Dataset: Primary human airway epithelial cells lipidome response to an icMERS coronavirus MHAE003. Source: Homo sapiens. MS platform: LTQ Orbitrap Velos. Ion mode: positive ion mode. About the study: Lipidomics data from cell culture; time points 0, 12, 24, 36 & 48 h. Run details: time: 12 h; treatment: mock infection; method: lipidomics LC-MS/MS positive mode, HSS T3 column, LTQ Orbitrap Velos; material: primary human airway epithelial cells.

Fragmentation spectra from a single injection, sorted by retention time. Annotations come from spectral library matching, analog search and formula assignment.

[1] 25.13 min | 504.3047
VERY STRONG (60-100%)	461.2627 [C21H43NaO7P+ (C2H5N lost)]
MEDIUM (5-25%)	341.3044 [C21H41O3+],443.2527 [C21H41NaO6P+ (C2H7NO lost)],504.3040 [C23H48NNaO7P+ (precursor)]
WEAK (0-5%)	120.9659,145.9974 [C2H6NNaO3P+],195.0026 [C3H9NaO6P+]
Annotation: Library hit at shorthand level: LPE 18:0 | C23H48NO7P | [M+Na]+. The spectrum gives chain length, not branching or attachment site. Belongs to lysophosphatidylethanolamine.

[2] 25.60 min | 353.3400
VERY STRONG (60-100%)	109.1011 [C8H13+],123.1167 [C9H15+]
STRONG (25-60%)	95.0855 [C7H11+],97.1011 [C7H13+],111.1167 [C8H15+],137.1322 [C10H17+],149.1321 [C11H17+],151.1479 [C11H19+],191.1790 [C14H23+]
MEDIUM (5-25%)	127.1116 [C8H15O+]
Annotation: Ion C23H45O2+, likely [M+H]+ of C23H44O2; structure open. Estimated probability 0.93.

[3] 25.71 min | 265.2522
VERY STRONG (60-100%)	265.2519 [C18H33O+ (precursor)]
MEDIUM (5-25%)	95.0854 [C7H11+],97.1010 [C7H13+],109.1010 [C8H13+],111.0803 [C7H11O+],111.1167 [C8H15+],121.1009 [C9H13+],135.1165 [C10H15+],149.1321 [C11H17+],247.2414 [C18H31+ (H2O lost)]
Annotation: The ion is C18H33O+. Likely class: Fatty Acyls. Estimated probability 1.00.

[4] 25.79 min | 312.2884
VERY STRONG (60-100%)	109.1010 [C8H13+],267.2677 [C18H35O+ (CH3NO lost)]
STRONG (25-60%)	95.0854 [C7H11+],97.1010 [C7H13+],123.1166 [C9H15+],284.2943 [C18H38NO+ (CO lost)],312.2899 [C19H38NO2+ (precursor)]
MEDIUM (5-25%)	111.1166 [C8H15+],249.2569 [C18H33+ (CH5NO2 lost)],255.2675 [C17H35O+ (C2H3NO lost)]
Annotation: Ion C19H38NO2+, likely [M+H]+ of C19H37NO2; structure open. Estimated probability 0.86.
Chance of each structure for C19H37NO2 [M+H]+: CCCCCCCCCCCCCCCC(=O)CCNC=O (in silico), p=0.15; N-formyloctadecanamide, CCCCCCCCCCCCCCCCCC(=O)NC=O, p=0.03; none of these, p=0.82

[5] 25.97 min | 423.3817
VERY STRONG (60-100%)	109.1011 [C8H13+],405.3720 [C27H49O2+ (H2O lost)]
STRONG (25-60%)	95.0855 [C7H11+],123.1167 [C9H15+],137.1323 [C10H17+],151.1479 [C11H19+]
MEDIUM (5-25%)	97.1011 [C7H13+],111.1167 [C8H15+],191.1791 [C14H23+],387.3618 [C27H47O+ (2 H2O lost)]
Annotation: The ion is C27H51O3+. Estimated probability 0.93.

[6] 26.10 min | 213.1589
VERY STRONG (60-100%)	153.1383 [C9H17N2+ (C2H4O2 lost)],213.1591 [C11H21N2O2+ (precursor)]
STRONG (25-60%)	98.0963 [C6H12N+],112.1119 [C7H14N+]
MEDIUM (5-25%)	96.0807 [C6H10N+],138.1274 [C9H16N+ (C2H5NO2 lost)]
WEAK (0-5%)	113.1070,114.0913,196.1690
Annotation: Ion C11H21N2O2+, likely [M+H]+ of C11H20N2O2; structure open. Estimated probability 0.90.

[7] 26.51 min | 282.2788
VERY STRONG (60-100%)	282.2788 [C18H36NO+ (precursor)]
STRONG (25-60%)	247.2416 [C18H31+ (H2O + NH3 lost)],265.2522 [C18H33O+ (NH3 lost)]
MEDIUM (5-25%)	95.0855 [C7H11+],97.1011 [C7H13+],111.1168 [C8H15+],114.0912 [C6H12NO+],128.1068 [C7H14NO+],135.1166 [C10H15+],149.1323 [C11H17+]
Annotation: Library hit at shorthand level: FA 18:1 amide | C18H35NO | [M+H]+. (fatty acid amide)

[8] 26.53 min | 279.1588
VERY STRONG (60-100%)	205.1216 [C13H17O2+ (C3H6O2 lost)]
MEDIUM (5-25%)	149.0859
WEAK (0-5%)	111.1525
Annotation: The ion is C16H23O4+. Estimated probability 0.93.

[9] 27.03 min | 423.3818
VERY STRONG (60-100%)	109.1011 [C8H13+],405.3721 [C27H49O2+ (H2O lost)]
STRONG (25-60%)	95.0855 [C7H11+],123.1167 [C9H15+],137.1322 [C10H17+],151.1479 [C11H19+]
MEDIUM (5-25%)	97.1011 [C7H13+],111.1167 [C8H15+],138.1274,140.1432
Annotation: The ion is C27H51O3+. Estimated probability 0.93.

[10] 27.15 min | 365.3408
VERY STRONG (60-100%)	109.1011 [C8H13+],123.1167 [C9H15+]
STRONG (25-60%)	95.0855 [C7H11+],137.1322 [C10H17+]
MEDIUM (5-25%)	97.1011 [C7H13+],111.1168 [C8H15+],149.1322 [C11H17+],151.1479 [C11H19+],165.1636 [C12H21+],307.2991 [C21H39O+ (C3H6O lost)]
Annotation: Ion C24H45O2+, likely [M+H]+ of C24H44O2; structure open. Estimated probability 0.81.

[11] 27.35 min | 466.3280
VERY STRONG (60-100%)	294.3151 [C20H40N+]
STRONG (25-60%)	312.3258 [C20H42NO+]
MEDIUM (5-25%)	103.0389 [C4H7O3+],156.1381 [C9H18NO+],392.2921 [C20H43NO4P+ (C3H6O2 lost)],448.3180 [C23H47NO5P+ (H2O lost)],466.3281 [C23H49NO6P+ (precursor)]
WEAK (0-5%)	123.1167,155.0102,448.4525
Annotation: Ion C23H49NO6P+, likely [M+H]+ of C23H48NO6P; structure open. Likely class: Glycerophospholipids. Estimated probability 0.97.

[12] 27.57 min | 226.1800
VERY STRONG (60-100%)	226.1799 [C13H24NO2+ (precursor)]
STRONG (25-60%)	163.1479 [C12H19+ (CH5NO2 lost)],173.1323 [C13H17+ (2 H2O + NH3 lost)],209.1533 [C13H21O2+ (NH3 lost)]
MEDIUM (5-25%)	95.0855 [C7H11+],107.0855 [C8H11+],131.0853 [C10H11+ (C3H13NO2 lost)],180.1744 [C12H22N+ (CH2O2 lost)],191.1429 [C13H19O+ (H2O + NH3 lost)],208.1693 [C13H22NO+ (H2O lost)]
Annotation: The ion is C13H24NO2+. Estimated probability 1.00.

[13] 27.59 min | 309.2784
VERY STRONG (60-100%)	95.0854 [C7H11+],109.1010 [C8H13+],123.1166 [C9H15+],137.1322 [C10H17+],183.1376 [C11H19O2+],291.2678 [C20H35O+ (H2O lost)],309.2774 [C20H37O2+ (precursor)]
STRONG (25-60%)	97.1010 [C7H13+],151.1478 [C11H19+],179.1791 [C13H23+]
Annotation: The ion is C20H37O2+. Estimated probability 1.00.

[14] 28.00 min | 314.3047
VERY STRONG (60-100%)	283.2626 [C18H35O2+ (CH5N lost)]
STRONG (25-60%)	97.1010 [C7H13+]
MEDIUM (5-25%)	111.1167 [C8H15+],142.1223 [C8H16NO+],156.1380 [C9H18NO+],170.1535 [C10H20NO+],244.2263 [C14H30NO2+ (C5H10 lost)],268.2993 [C18H38N+ (CH2O2 lost)],296.2938 [C19H38NO+ (H2O lost)],296.3310
Annotation: Ion C19H40NO2+, likely [M+H]+ of C19H39NO2; structure open. Estimated probability 0.97.

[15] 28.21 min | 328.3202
VERY STRONG (60-100%)	268.2994 [C18H38N+ (C2H4O2 lost)],310.3099 [C20H40NO+ (H2O lost)],328.3212 [C20H42NO2+ (precursor)]
MEDIUM (5-25%)	242.2835 [C16H36N+ (C4H6O2 lost)],244.1773,267.2677 [C18H35O+ (C2H7NO lost)],272.2944 [C17H38NO+ (C3H4O lost)],298.3097 [C19H40NO+ (CH2O lost)]
WEAK (0-5%)	243.1736,300.2903 [C18H38NO2+ (C2H4 lost)]
Annotation: Ion C20H42NO2+, likely [M+H]+ of C20H41NO2; structure open. Estimated probability 0.85.
Chance of each structure for C20H41NO2 [M+H]+: N-[(2S,3R)-3-hydroxyoctadecan-2-yl]acetamide, CCCCCCCCCCCCCCCC(O)C(C)NC(C)=O, p=0.10; N-(18-hydroxyoctadecyl)acetamide, CC(=O)NCCCCCCCCCCCCCCCCCCO, p=0.07; NAE 18:0, CCCCCCCCCCCCCCCCCC(=O)NCCO, p=0.04; none of these, p=0.79

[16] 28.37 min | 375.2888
VERY STRONG (60-100%)	357.2782 [C24H37O2+ (H2O lost)]
STRONG (25-60%)	189.0907 [C12H13O2+],193.0855 [C11H13O3+],203.1063 [C13H15O2+],207.1011 [C12H15O3+],217.1218 [C14H17O2+],231.1375 [C15H19O2+],245.1531 [C16H21O2+],273.1841 [C18H25O2+],375.2906 [C24H39O3+ (precursor)]
Annotation: The ion is C24H39O3+. Estimated probability 0.92.

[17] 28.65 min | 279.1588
VERY STRONG (60-100%)	149.0231 [C8H5O3+]
WEAK (0-5%)	95.0853 [C7H11+],109.1010 [C8H13+],123.1169 [C9H15+],151.1482,167.1432,177.1632,279.1572 [C16H23O4+ (precursor)]
Annotation: C16H22O4, [M+H]+: Dibutyl phthalate or an isomer (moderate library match). CCCCOC(=O)c1ccccc1C(=O)OCCCC. Class: Benzenoids / Benzene and substituted derivatives.

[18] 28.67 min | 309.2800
VERY STRONG (60-100%)	309.2777 [C20H37O2+ (precursor)]
MEDIUM (5-25%)	95.0854 [C7H11+],97.1011 [C7H13+],109.1010 [C8H13+],123.1166 [C9H15+],291.2678 [C20H35O+ (H2O lost)]
WEAK (0-5%)	111.1166 [C8H15+],137.1322 [C10H17+],151.1478 [C11H19+],165.1636 [C12H21+]
Annotation: The ion is C20H37O2+. Estimated probability 1.00.

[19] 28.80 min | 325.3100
VERY STRONG (60-100%)	325.3079 [C21H41O2+ (precursor)]
MEDIUM (5-25%)	95.0854 [C7H11+],97.1011 [C7H13+],109.1011 [C8H13+],111.1168 [C8H15+],123.1167 [C9H15+],137.1323 [C10H17+],149.1321 [C11H17+],289.2886 [C21H37+ (2 H2O lost)],307.2994 [C21H39O+ (H2O lost)]
Annotation: Ion C21H41O2+, likely [M+H]+ of C21H40O2; structure open. Estimated probability 0.91.

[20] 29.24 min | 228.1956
VERY STRONG (60-100%)	95.0855 [C7H11+],175.1478 [C13H19+ (2 H2O + NH3 lost)],228.1954 [C13H26NO2+ (precursor)]
STRONG (25-60%)	109.1011 [C8H13+],193.1584 [C13H21O+ (H2O + NH3 lost)],210.1850 [C13H24NO+ (H2O lost)],211.1690 [C13H23O2+ (NH3 lost)]
MEDIUM (5-25%)	97.1011 [C7H13+],133.1011 [C10H13+ (C3H13NO2 lost)],151.1479 [C11H19+ (C2H7NO2 lost)]
Annotation: The ion is C13H26NO2+. Likely class: Fatty Acyls. Estimated probability 1.00.

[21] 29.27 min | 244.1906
VERY STRONG (60-100%)	163.1478 [C12H19+ (CH7NO3 lost)],181.1582 [C12H21O+ (CH5NO2 lost)]
STRONG (25-60%)	97.1010 [C7H13+]
MEDIUM (5-25%)	95.0854 [C7H11+],107.0854 [C8H11+],111.0802 [C7H11O+],111.1167 [C8H15+],121.1009 [C9H13+],198.1848 [C12H24NO+ (CH2O2 lost)],227.1637 [C13H23O3+ (NH3 lost)]
Annotation: The ion is C13H26NO3+. Estimated probability 1.00.

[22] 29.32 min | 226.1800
VERY STRONG (60-100%)	226.1797 [C13H24NO2+ (precursor)]
STRONG (25-60%)	173.1322 [C13H17+ (2 H2O + NH3 lost)]
MEDIUM (5-25%)	95.0855 [C7H11+],107.0854 [C8H11+],163.1478 [C12H19+ (CH5NO2 lost)],180.1743 [C12H22N+ (CH2O2 lost)],191.1427 [C13H19O+ (H2O + NH3 lost)],198.1850 [C12H24NO+ (CO lost)],208.1692 [C13H22NO+ (H2O lost)],209.1532 [C13H21O2+ (NH3 lost)]
Annotation: The ion is C13H24NO2+. Estimated probability 1.00.

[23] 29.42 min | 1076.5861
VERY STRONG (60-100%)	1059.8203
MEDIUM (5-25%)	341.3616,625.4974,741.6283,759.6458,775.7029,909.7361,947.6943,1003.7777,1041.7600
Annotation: No confident match or formula.

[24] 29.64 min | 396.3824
VERY STRONG (60-100%)	396.3826 [C25H50NO2+ (precursor)]
STRONG (25-60%)	354.3723 [C23H48NO+ (C2H2O lost)]
MEDIUM (5-25%)	340.3568 [C22H46NO+ (C3H4O lost)]
WEAK (0-5%)	123.1166,140.1067,368.3524,378.3384
Annotation: The ion is C25H50NO2+. Estimated probability 0.98.

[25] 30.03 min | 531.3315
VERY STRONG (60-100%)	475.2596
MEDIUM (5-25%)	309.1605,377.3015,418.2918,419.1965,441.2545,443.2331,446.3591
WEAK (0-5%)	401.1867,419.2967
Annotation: No confident match or formula.

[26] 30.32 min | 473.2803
VERY STRONG (60-100%)	417.2177 [C24H34O4P+ (C4H8 lost)]
STRONG (25-60%)	361.1557 [C20H26O4P+]
MEDIUM (5-25%)	305.0930 [C16H18O4P+],473.2807 [C28H42O4P+ (precursor)]
WEAK (0-5%)	319.1088,363.1714,375.1712
Annotation: Ion C28H42O4P+, likely [M+H]+ of C28H41O4P; structure open. Likely class: Organic phosphoric acids and derivatives. Estimated probability 0.92.
Chance of each structure for C28H41O4P [M+H]+: CC(C)(C)c1cc2c(c(C(C)(C)C)c1)OP(=O)(O)Oc1c-2cc(C(C)(C)C)cc1C(C)(C)C, p=0.49; CCCc1cc2c(c(C(C)(C)C)c1)OP(=O)(O)Oc1c(cc(CCC)cc1C(C)(C)C)CC2, p=0.03; none of these, p=0.48

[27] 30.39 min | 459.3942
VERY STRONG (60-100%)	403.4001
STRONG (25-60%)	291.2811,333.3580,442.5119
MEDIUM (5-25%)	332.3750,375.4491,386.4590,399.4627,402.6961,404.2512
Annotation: Unassigned.

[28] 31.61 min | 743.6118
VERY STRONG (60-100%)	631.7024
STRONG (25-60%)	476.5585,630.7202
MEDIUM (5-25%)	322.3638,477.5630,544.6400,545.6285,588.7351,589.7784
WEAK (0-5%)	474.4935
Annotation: Unassigned.

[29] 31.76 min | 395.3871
VERY STRONG (60-100%)	109.1011 [C8H13+],111.1168 [C8H15+],123.1167 [C9H15+]
STRONG (25-60%)	95.0855 [C7H11+],97.1012 [C7H13+],125.1324 [C9H17+],129.1022,137.1323 [C10H17+],151.1480 [C11H19+],339.2463
Annotation: Ion C26H51O2+; neutral C26H50O2, RDBE 2; structure open.

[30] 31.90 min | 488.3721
VERY STRONG (60-100%)	233.1531 [C15H21O2+],251.1635 [C15H23O3+]
STRONG (25-60%)	205.1579 [C14H21O+]
MEDIUM (5-25%)	135.0800 [C9H11O+],149.0957 [C10H13O+],177.0904 [C11H13O2+],181.0854 [C10H13O3+],191.1428 [C13H19O+],215.1426 [C15H19O+],277.1904
Annotation: Ion C30H50NO4+, likely [M+NH4]+ of C30H46O4; structure open. Estimated probability 0.96.

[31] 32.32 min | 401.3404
VERY STRONG (60-100%)	383.3303 [C27H43O+ (H2O lost)],401.3404 [C27H45O2+ (precursor)]
MEDIUM (5-25%)	95.0855 [C7H11+],97.0648 [C6H9O+],109.1011 [C8H13+],177.1272 [C12H17O+],207.2103 [C15H27+],257.1896 [C18H25O+],271.2053 [C19H27O+],365.3199 [C27H41+ (2 H2O lost)]
Annotation: [M+H]+ of C27H44O2. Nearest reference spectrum 7-alpha-hydroxy-4-cholesten-3-one, CC(C)CCCC(C)C1CCC2C3C(O)CC4=CC(=O)CCC4(C)C3CCC12C; the fit is partial, so an isomer is as likely. Alternative with the same formula: 7alpha-Hydroxy-4-cholesten-3-one (CC(C)CCCC(C)C1CCC2C3C(O)C=C4CC(=O)CCC4(C)C3CCC12C). Compound class: Lipids and lipid-like molecules / Steroids and steroid derivatives.

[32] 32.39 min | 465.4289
VERY STRONG (60-100%)	109.1011 [C8H13+],123.1167 [C9H15+],447.4189 [C30H55O2+ (H2O lost)]
STRONG (25-60%)	95.0855 [C7H11+],97.1011 [C7H13+],111.1167 [C8H15+],137.1322 [C10H17+],151.1479 [C11H19+]
MEDIUM (5-25%)	111.0803 [C7H11O+],163.1478 [C12H19+]
Annotation: The ion is C30H57O3+. Estimated probability 0.97.

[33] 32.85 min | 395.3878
VERY STRONG (60-100%)	97.1011 [C7H13+],109.1011 [C8H13+],111.1167 [C8H15+],123.1166 [C9H15+],151.1479 [C11H19+]
STRONG (25-60%)	95.0855 [C7H11+],127.1115 [C8H15O+],137.1322 [C10H17+],165.1634 [C12H21+]
MEDIUM (5-25%)	125.1322 [C9H17+]
Annotation: Ion C26H51O2+, likely [M+H]+ of C26H50O2; structure open. Estimated probability 0.81.

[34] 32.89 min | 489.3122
VERY STRONG (60-100%)	377.1869 [C21H30O4P+]
STRONG (25-60%)	433.2489 [C25H38O4P+ (C4H8 lost)]
MEDIUM (5-25%)	321.1243 [C17H22O4P+]
WEAK (0-5%)	489.3095 [C29H46O4P+ (precursor)]
Annotation: Ion C29H46O4P+, likely [M+H]+ of C29H45O4P; structure open. Estimated probability 0.92.
Chance of each structure for C29H45O4P [M+H]+: bis(2,4-ditert-butylphenyl) methyl phosphate, COP(=O)(Oc1ccc(C(C)(C)C)cc1C(C)(C)C)Oc1ccc(C(C)(C)C)cc1C(C)(C)C, p=0.20; none of these, p=0.80

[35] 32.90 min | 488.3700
VERY STRONG (60-100%)	233.1533 [C15H21O2+],251.1636 [C15H23O3+]
STRONG (25-60%)	205.1582 [C14H21O+]
MEDIUM (5-25%)	135.0802 [C9H11O+],191.1430 [C13H19O+],195.1377 [C12H19O2+],209.1530 [C13H21O2+],345.2046 [C21H29O4+],453.3370 [C30H45O3+ (H2O + NH3 lost)],471.3457 [C30H47O4+ (NH3 lost)]
Annotation: Ion C30H50NO4+, likely [M+NH4]+ of C30H46O4; structure open. Estimated probability 0.98.

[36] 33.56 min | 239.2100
VERY STRONG (60-100%)	182.1534 [C11H20NO+ (C3H7N lost)],239.2111 [C14H27N2O+ (precursor)]
MEDIUM (5-25%)	98.0963 [C6H12N+],124.1118 [C8H14N+],125.0957 [C8H13O+],138.1274 [C9H16N+],139.1113 [C9H15O+],164.1430 [C11H18N+ (C3H9NO lost)],196.1690 [C12H22NO+ (C2H5N lost)],222.1846 [C14H24NO+ (NH3 lost)]
Annotation: Ion C14H27N2O+, likely [M+H]+ of C14H26N2O; structure open. Estimated probability 0.71.

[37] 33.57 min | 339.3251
VERY STRONG (60-100%)	95.0854 [C7H11+],97.1011 [C7H13+],109.1010 [C8H13+]
STRONG (25-60%)	111.1166 [C8H15+],121.1008 [C9H13+],123.1166 [C9H15+],135.1166 [C10H15+]
MEDIUM (5-25%)	149.1321 [C11H17+],283.2050,321.3161 [C22H41O+ (H2O lost)]
Annotation: Ion C22H43O2+, likely [M+H]+ of C22H42O2; structure open. Estimated probability 0.93.

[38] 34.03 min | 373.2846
VERY STRONG (60-100%)	275.2115 [C17H27N2O+ (C6H10O lost)]
STRONG (25-60%)	373.2837 [C23H37N2O2+ (precursor)]
MEDIUM (5-25%)	235.1801 [C14H23N2O+]
Annotation: Ion C23H37N2O2+, likely [M+H]+ of C23H36N2O2; structure open. Estimated probability 0.91.
